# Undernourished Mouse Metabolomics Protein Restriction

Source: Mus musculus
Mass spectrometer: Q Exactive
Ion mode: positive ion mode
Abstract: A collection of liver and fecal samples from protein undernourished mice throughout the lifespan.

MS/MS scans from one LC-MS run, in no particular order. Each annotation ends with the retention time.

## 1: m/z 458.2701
strong (>30%): 72.0815 [C4H10N+] 107.0503 [C7H7O+] 123.0448 [C7H7O2+] 206.1191 [C12H16NO2+] 222.1144 [C12H16NO3+] 458.2685 [precursor]
medium (5-30%): 70.0658 [C4H8N+] 136.0772 [C8H10NO+] 205.1349 [C12H17N2O+] 221.1296 [C12H17N2O2+]
Likely formula C25H35N3O5 ([M+H]+, ion C25H36N3O5+). Eluted at 3.8 min.

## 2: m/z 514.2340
strong (>30%): 167.0720 [C9H11O3+] 375.1465
medium (5-30%): 70.0658 123.0455 [C7H7O2+] 161.0612 [C10H9O2+] 203.0729 339.1258 [C13H23O10+] 357.1373 [C13H25O11+] 419.1740 [C22H27O8+] 449.1857 [C23H29O9+]
Likely formula C24H32O11 ([M+NH4]+, ion C24H36NO11+). Eluted at 3.9 min.

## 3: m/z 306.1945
strong (>30%): 113.0608 [C6H9O2+]
medium (5-30%): 59.0499 [C3H7O+] 69.0705 [C5H9+] 79.0549 [C6H7+] 95.0503 [C6H7O+] 97.0660 [C6H9O+] 101.0607 [C5H9O2+] 111.0816 [C7H11O+] 180.1044 181.1073 [C7H17O5+]
Likely formula C14H24O6 ([M+NH4]+, ion C14H28NO6+). Eluted at 5.2 min.

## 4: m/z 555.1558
strong (>30%): 105.0346 [C7H5O+] 153.0198 [C7H5O4+]
medium (5-30%): 81.0343 [C5H5O+] 97.0293 [C5H5O2+] 107.0501 [C7H7O+] 109.0295 [C6H5O2+] 127.0403 [C6H7O3+] 215.0725 [C13H11O3+] 249.0775 [C13H13O5+] 289.0732 [C15H13O6+]
Ion formula C28H27O12+; adduct and structure open. Eluted at 5.1 min.

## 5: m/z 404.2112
strong (>30%): 105.0709 [C8H9+ (piece *C1=CC2C=CC1CC2)] 121.0659 [C8H9O+]
medium (5-30%): 69.0342 [C4H5O+] 93.0708 [C7H9+] 129.0558 147.0663 [C7H7N4+]
weak (<5%): 83.0499 85.0293 267.1247 387.1821
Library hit: Prazobind; C23H27N5O3; [M+H-H2O]+; COc1cc2nc(N3CCN(C(=O)C4=CC5C=CC4CC5)CC3)nc(N)c2cc1OC. Isomers are not excluded. Eluted at 6.4 min.

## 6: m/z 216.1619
strong (>30%): 69.0706 [C5H9+] 135.1182 [C10H15+] 198.1508 [C11H20NO2+]
medium (5-30%): 83.0863 [C6H11+] 93.0705 [C7H9+] 107.0868 [C8H11+] 133.9317 152.1449 [C10H18N+] 153.1285 [C10H17O+] 170.1556 [C10H20NO+]
Likely formula C11H21NO3 ([M+H]+, ion C11H22NO3+). Eluted at 4.9 min.
Candidates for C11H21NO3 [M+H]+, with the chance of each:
  11-amino-11-oxoundecanoic acid, NC(=O)CCCCCCCCCC(=O)O (in silico), p=0.19
  11-amino-2-oxoundecanoic acid, NCCCCCCCCCC(=O)C(=O)O, p=0.03
  something else, p=0.78

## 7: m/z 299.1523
strong (>30%): 69.0342 [C4H5O+] 107.0866 [C8H11+] 129.0562 [C6H9O3+] 135.0818 [C9H11O+]
medium (5-30%): 57.0342 [C3H5O+] 83.0499 [C5H7O+] 85.0293 [C4H5O2+] 111.0452 [C6H7O2+] 147.0658 [C6H11O4+] 165.0776 [C6H13O5+]
Likely formula C15H22O6 ([M+H]+, ion C15H23O6+). Eluted at 4.7 min.
Candidates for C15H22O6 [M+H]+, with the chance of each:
  Cc1ccc(C2OC(CO)C(O)C(C(O)CO)O2)cc1C, p=0.11
  something else, p=0.89

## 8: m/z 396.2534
strong (>30%): 110.0724 [C5H8N3+] 396.2523 [precursor]
medium (5-30%): 83.0611 [C4H7N2+] 87.0449 [C4H7O2+] 95.0614 [C5H7N2+] 97.0658 [C6H9O+] 156.0782 [C6H10N3O2+] 350.2473 [C19H32N3O3+]
weak (<5%): 113.0606 [C6H9O2+] 313.7965
Likely formula C20H33N3O5 ([M+H]+, ion C20H34N3O5+). Eluted at 4.7 min.
Candidates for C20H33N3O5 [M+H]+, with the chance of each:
  O=C(O)CCCCCCCCCCCCC(=O)NC(Cc1cnc[nH]1)C(=O)O (in silico), p=0.20
  something else, p=0.80

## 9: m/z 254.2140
strong (>30%): 67.0550 [C5H7+] 81.0707 [C6H9+] 95.0865 [C7H11+] 109.1023 [C8H13+] 237.1874 [C15H25O2+]
medium (5-30%): 69.0705 [C5H9+] 83.0863 [C6H11+] 93.0708 [C7H9+] 121.1023 [C9H13+] 254.2132 [precursor]
Tentative composition C15H28NO2+. May be an in-source fragment. Eluted at 6.4 min.

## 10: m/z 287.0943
strong (>30%): 147.0455 [C9H7O2+] 167.0355 [C8H7O4+] 287.0938 [precursor]
medium (5-30%): 119.0502 [C8H7O+]
weak (<5%): 67.0186 91.0552 [C7H7+] 123.0451
Tentative composition C16H15O5+. May be an in-source fragment. Eluted at 6.1 min.

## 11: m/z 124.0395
strong (>30%): 124.0394 [precursor]
medium (5-30%): 96.0443 [C5H6NO+] 112.0391
weak (<5%): 55.9347 83.0599 89.0590
Likely formula C6H5NO2 ([M+H]+, ion C6H6NO2+). Eluted at 1.5 min.
Candidates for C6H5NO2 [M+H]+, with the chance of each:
  Picolinic acid, O=C(O)c1ccccn1, p=0.32
  5-hydroxypyridine-2-carbaldehyde, O=Cc1ccc(O)cn1, p=0.03
  something else, p=0.65

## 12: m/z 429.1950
strong (>30%): 119.0867 [C9H11+]
medium (5-30%): 69.0342 [C4H5O+] 83.0499 [C5H7O+] 85.0292 [C4H5O2+] 105.0708 [C8H9+] 107.0865 [C8H11+] 129.0559 [C6H9O3+] 133.0660 [C9H9O+] 135.0817 [C9H11O+] 147.0666 [C6H11O4+]
Ion formula C24H29O7+; adduct and structure open. Eluted at 6.2 min.

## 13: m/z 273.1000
strong (>30%): 139.0404 [C7H7O3+] 181.0514 [C9H9O4+]
medium (5-30%): 57.0342 [C3H5O+] 153.0562 [C8H9O3+] 195.0673 [C10H11O4+] 237.0783 [C12H13O5+] 255.0869 [C12H15O6+] 273.1008 [precursor]
weak (<5%): 75.0448 [C3H7O2+] 86.0971
Likely formula C12H16O7 ([M+H]+, ion C12H17O7+). Eluted at 3.6 min.

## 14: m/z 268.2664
strong (>30%): 268.2659 [precursor]
medium (5-30%): 55.0550 [C4H7+] 56.0503 [C3H6N+] 67.0549 [C5H7+] 69.0705 [C5H9+] 81.0709 [C6H9+] 83.0861 [C6H11+] 95.0863 [C7H11+] 238.2549 [C16H32N+] 250.2549 [C17H32N+]
Ion formula C17H34NO+; adduct and structure open. Eluted at 6.5 min.

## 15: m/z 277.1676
strong (>30%): 55.0551 [C4H7+] 83.0863 [C6H11+] 97.1021 [C7H13+] 107.0866 [C8H11+] 125.0973 [C8H13O+] 189.1139 [C9H17O4+] 203.1296 [C10H19O4+] 227.1299 [C12H19O4+] 245.0826 259.1568 [C13H23O5+]
Likely formula C13H24O6 ([M+H]+, ion C13H25O6+). Eluted at 5.3 min.
Candidates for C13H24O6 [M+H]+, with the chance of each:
  9-O-(2,3-dihydroxypropyl) 1-O-methyl nonanedioate, COC(=O)CCCCCCCC(=O)OCC(O)CO (in silico), p=0.14
  something else, p=0.86

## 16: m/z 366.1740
strong (>30%): 107.0502 [C7H7O+] 366.1729 [precursor]
medium (5-30%): 79.0550 [C6H7+] 94.0658 [C6H8N+] 151.0773 [C9H11O2+] 154.0877 [C8H12NO2+] 200.1090 [C13H14NO+] 260.1306 [C15H18NO3+]
weak (<5%): 191.1082 [C12H15O2+] 306.1531
Ion formula C22H24NO4+; adduct and structure open. Eluted at 6.0 min.

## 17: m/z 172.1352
strong (>30%): 67.0550 [C5H7+] 109.1023 [C8H13+]
medium (5-30%): 55.0550 [C4H7+] 81.0706 [C6H9+] 83.0862 [C6H11+] 89.9406 95.0865 [C7H11+] 130.9677 148.9784 155.1083 [C9H15O2+]
Likely formula C9H14O2 ([M+NH4]+, ion C9H18NO2+). Eluted at 4.3 min.

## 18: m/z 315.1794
strong (>30%): 70.0656 [C4H8N+] 272.1732 [C11H22N5O3+] 315.1789 [precursor]
medium (5-30%): 112.0873 [C5H10N3+] 115.0873 [C5H11N2O+] 116.0715 [C5H10NO2+] 175.1201 [C6H15N4O2+] 200.1153 [C7H14N5O2+] 239.1046 298.1530 [C12H20N5O4+]
Likely formula C12H22N6O4 ([M+H]+, ion C12H23N6O4+). Eluted at 1.1 min.

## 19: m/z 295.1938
strong (>30%): 57.0707 [C4H9+] 85.0293 [C4H5O2+] 101.0244 [C4H5O3+] 221.1193 [C13H17O3+] 295.1946 [precursor]
medium (5-30%): 67.0550 [C5H7+] 133.0665 [C9H9O+] 133.1026 [C10H13+] 175.1135 [C12H15O+] 239.1300 [C13H19O4+]
Ion formula C17H27O4+; adduct and structure open. Eluted at 6.7 min.

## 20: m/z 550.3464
strong (>30%): 381.3187 [C24H45OS+] 399.3293 [C24H47O2S+] 417.3397 [C24H49O3S+]
medium (5-30%): 81.0706 [C6H9+] 95.0864 [C7H11+] 107.0866 [C8H11+] 109.1024 [C8H13+] 145.1028 [C11H13+] 159.1182 [C12H15+] 363.3094
[M+NH4]+ of C27H48O8S: 5b-Cyprinol sulfate, CC(CCCC(CO)COS(=O)(=O)O)C1CCC2C3C(O)CC4CC(O)CCC4(C)C3CC(O)C12C, or an isomer much like it. Class: Steroids and steroid derivatives. Eluted at 6.2 min.
Candidates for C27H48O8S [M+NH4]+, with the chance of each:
  5b-Cyprinol sulfate, CC(CCCC(CO)COS(=O)(=O)O)C1CCC2C3C(O)CC4CC(O)CCC4(C)C3CC(O)C12C, p=0.36
  CC(CCCC(C)(O)COS(=O)(=O)O)C1CCC2C3C(O)CC4CC(O)CCC4(C)C3CC(O)C12C, p=0.08
  CC(COS(=O)(=O)O)C(O)CCC(C)C1CCC2C3C(O)CC4CC(O)CCC4(C)C3CC(O)C12C, p=0.04
  something else, p=0.52

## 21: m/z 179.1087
strong (>30%): 57.0343 [C3H5O+] 179.1084 [precursor]
medium (5-30%): 73.0292 [C3H5O2+] 133.0660 [C9H9O+] 137.0969 [C9H13O+] 151.0766 [C9H11O2+] 155.9348
weak (<5%): 115.1212 119.0867 [C9H11+] 164.0418
Likely formula C11H14O2 ([M+H]+, ion C11H15O2+). Eluted at 6.5 min.
Candidates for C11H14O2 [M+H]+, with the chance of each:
  1-(4-ethoxyphenyl)propan-1-one, CCOc1ccc(C(=O)CC)cc1, p=0.19
  5-phenylvaleric acid, O=C(O)CCCCc1ccccc1, p=0.05
  something else, p=0.76

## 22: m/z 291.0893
strong (>30%): 135.0453 [C8H7O2+] 137.0250 [C7H5O3+] 163.0406 [C9H7O3+]
medium (5-30%): 107.0502 [C7H7O+] 123.0452 [C7H7O2+] 137.0358 139.0403 [C7H7O3+] 147.0455 [C9H7O2+] 245.0836 [C14H13O4+] 273.0774 [C15H13O5+]
Likely formula C15H14O6 ([M+H]+, ion C15H15O6+). Eluted at 3.4 min.

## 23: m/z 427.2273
strong (>30%): 180.1036 [C10H14NO2+]
medium (5-30%): 108.0819 [C7H10N+] 120.0819 [C8H10N+] 123.0452 [C7H7O2+] 138.0928 [C8H12NO+] 168.1036 [C9H14NO2+] 290.1413 [C16H20NO4+] 305.1898
weak (<5%): 427.2245 [precursor]
Ion formula C24H31N2O5+; adduct and structure open. Eluted at 4.0 min.

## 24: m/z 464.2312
strong (>30%): 119.0868 [C9H11+]
medium (5-30%): 69.0342 [C4H5O+] 91.0550 [C7H7+] 105.0704 [C8H9+] 107.0864 [C8H11+] 121.0661 [C8H9O+] 135.0816 [C9H11O+] 151.0765 [C9H11O2+] 167.0716 [C9H11O3+] 447.2040 [C24H31O8+]
Likely formula C24H30O8 ([M+NH4]+, ion C24H34NO8+). Eluted at 6.0 min.
Candidates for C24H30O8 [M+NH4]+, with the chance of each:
  COc1ccc(C2OCC3OC(c4ccc(C)c(C)c4)OC(C(O)CO)C3O2)cc1OC, p=0.15
  COc1ccc(C2OC3COC(c4ccc(C)c(C)c4)OC3C(C(O)CO)O2)cc1OC, p=0.03
  something else, p=0.82

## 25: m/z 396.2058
strong (>30%): 137.0611 [C8H9O2+] 163.0771 [C10H11O2+] 175.0775 [C11H11O2+] 177.0927 [C11H13O2+] 237.1149 [C13H17O4+]
medium (5-30%): 131.0506 [C9H7O+] 151.0768 [C9H11O2+] 211.0983 [C11H15O4+] 299.1312 [C18H19O4+] 325.1463 [C20H21O4+]
Likely formula C20H26O7 ([M+NH4]+, ion C20H30NO7+). Eluted at 4.3 min.
Candidates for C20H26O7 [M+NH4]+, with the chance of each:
  4,7,9,9'-Tetrahydroxy-3,3'-dimethoxy-8-O-4'-neolignan, COc1cc(C(O)C(CO)Oc2ccc(CCCO)cc2OC)ccc1O, p=0.11
  7-hydroxysecoisolariciresinol, COc1cc(CC(CO)C(CO)C(O)c2ccc(O)c(OC)c2)ccc1O, p=0.06
  something else, p=0.83

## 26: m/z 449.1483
strong (>30%): 147.0455 [C9H7O2+] 167.0356 [C8H7O4+] 287.0939 [C16H15O5+]
medium (5-30%): 85.0292 [C4H5O2+] 119.0505 [C8H7O+]
weak (<5%): 67.0185 [C4H3O+] 91.0551 [C7H7+] 418.1286
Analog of naringenin-7-O-glucoside (O=C1CC(c2ccc(O)cc2)Oc2cc(OC3OC(CO)C(O)C(O)C3O)cc(O)c21); mass difference +14.0157, +CH2. 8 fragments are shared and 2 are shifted. Formula C22H24O10, [M+H]+. Most simply one more CH2 (methylated form or homolog), position undetermined. Eluted at 5.1 min.

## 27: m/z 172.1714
strong (>30%): 172.1712 [precursor]
medium (5-30%): 57.0706 [C4H9+] 60.0452 [C2H6NO+] 116.1081 [C6H14NO+] 130.1603 [C8H20N+] 149.9418
weak (<5%): 72.0455 [C3H6NO+] 89.0719 90.9041 148.9781
Likely formula C10H21NO ([M+H]+, ion C10H22NO+). Eluted at 6.3 min.
Candidates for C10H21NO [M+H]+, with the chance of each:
  N,N-Dibutylacetamide, CCCCN(CCCC)C(C)=O, p=0.50
  something else, p=0.50

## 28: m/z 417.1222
strong (>30%): 131.0504 [C9H7O+] 132.0583 161.0613 [C10H9O2+] 192.0798 367.0843 [C20H15O7+] 417.1218 [precursor]
medium (5-30%): 105.0709 [C8H9+] 133.0660 [C9H9O+] 160.0535 207.0305 [C10H7O5+]
Likely formula C21H20O9 ([M+H]+, ion C21H21O9+). Eluted at 5.1 min.
Candidates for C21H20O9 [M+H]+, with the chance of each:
  Cleomiscosin C, COc1cc(C2Oc3c(OC)cc4ccc(=O)oc4c3OC2CO)cc(OC)c1O, p=0.43
  Clemiscosin D, COc1cc(C2Oc3c(c(OC)cc4ccc(=O)oc34)OC2CO)cc(OC)c1O, p=0.20
  COc1cc2ccc(=O)oc2c2c1OC(CO)C(c1ccc(O)c(OC)c1OC)O2, p=0.03
  something else, p=0.34

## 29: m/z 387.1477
strong (>30%): 137.0611 [C8H9O2+] 151.0412 [C8H7O3+] 191.0721 [C11H11O3+] 387.1480 [precursor]
medium (5-30%): 103.0554 [C8H7+] 131.0504 [C9H7O+] 163.0767 [C10H11O2+] 167.0718 [C9H11O3+] 181.0509 [C9H9O4+] 357.1353 [C20H21O6+]
Ion formula C21H23O7+; adduct and structure open. Eluted at 5.3 min.

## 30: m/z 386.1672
strong (>30%): 165.0926 [C10H13O2+]
medium (5-30%): 81.0707 [C6H9+] 107.0500 [C7H7O+] 126.0232 [C2H8NO3S+] 137.0970 [C9H13O+] 234.0819 [C9H16NO4S+] 261.1506 386.1680 [precursor]
weak (<5%): 67.0550 [C5H7+] 79.0551
Ion formula C18H28NO6S+; adduct and structure open. Eluted at 5.0 min.

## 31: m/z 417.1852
strong (>30%): 107.0502 [C7H7O+] 130.0665 [C9H8N+] 188.0724 [C11H10NO2+] 234.0931 [C16H12NO+] 294.1150 [C18H16NO3+] 311.1417
medium (5-30%): 146.0614 [C9H8NO+] 167.0716 [C9H11O3+] 181.0512 [C9H9O4+] 400.1543 [C25H22NO4+]
Likely formula C25H24N2O4 ([M+H]+, ion C25H25N2O4+). Eluted at 5.4 min.

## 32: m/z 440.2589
strong (>30%): 72.0815 [C4H10N+] 107.0500 [C7H7O+] 147.0453 [C9H7O2+] 167.0719 [C9H11O3+] 206.1193 [C12H16NO2+] 294.2198 440.2579 [precursor]
medium (5-30%): 119.0503 [C8H7O+] 277.1934 375.1466
Likely formula C25H33N3O4 ([M+H]+, ion C25H34N3O4+). Class: Cinnamic acids and derivatives. Eluted at 4.0 min.
Candidates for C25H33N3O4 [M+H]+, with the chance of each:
  O=C(C=Cc1ccc(O)cc1)NCCCCNCCCNC(=O)CCc1ccc(O)cc1 (in silico), p=0.10
  NCCCCN(CCCNC(=O)CCc1ccc(O)cc1)C(=O)C=Cc1ccc(O)cc1 (in silico), p=0.08
  something else, p=0.82

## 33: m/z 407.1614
strong (>30%): 56.0500 [C3H6N+] 83.0609 [C4H7N2+] 84.0449 [C4H6NO+] 102.0555 [C4H8NO2+] 148.0611 [C5H10NO4+] 167.0823 [C8H11N2O2+] 389.1499 [C15H25N4O6S+]
medium (5-30%): 104.0533 [C4H10NS+] 130.0505 [C5H8NO3+] 214.1016
Likely formula C15H26N4O7S ([M+H]+, ion C15H27N4O7S+). Eluted at 1.2 min.
Candidates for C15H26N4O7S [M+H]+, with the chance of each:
  Gln-Met-Glu, CSCCC(NC(=O)C(N)CCC(N)=O)C(=O)NC(CCC(=O)O)C(=O)O, p=0.47
  something else, p=0.53

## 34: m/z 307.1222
strong (>30%): 122.0712 [C6H8N3+] 144.0478 [C6H10NOS+] 164.0816 [C8H10N3O+]
medium (5-30%): 159.0313 244.7818 307.1235 [precursor]
weak (<5%): 81.0446 [C4H5N2+] 223.0198 242.9705 280.9845
Likely formula C14H19N4O2S ([M]+, ion C14H19N4O2S+). Class: Diazines. Eluted at 1.3 min.
Candidates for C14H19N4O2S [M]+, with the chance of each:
  CC(=O)Nc1nc(C)ncc1C[n+]1csc(CCO)c1C (in silico), p=0.20
  CC(=O)OCCc1sc[n+](Cc2cnc(C)nc2N)c1C, p=0.09
  CC(=O)Nc1ccc(C[n+]2csc(CCO)c2C)c(N)n1, p=0.03
  something else, p=0.68
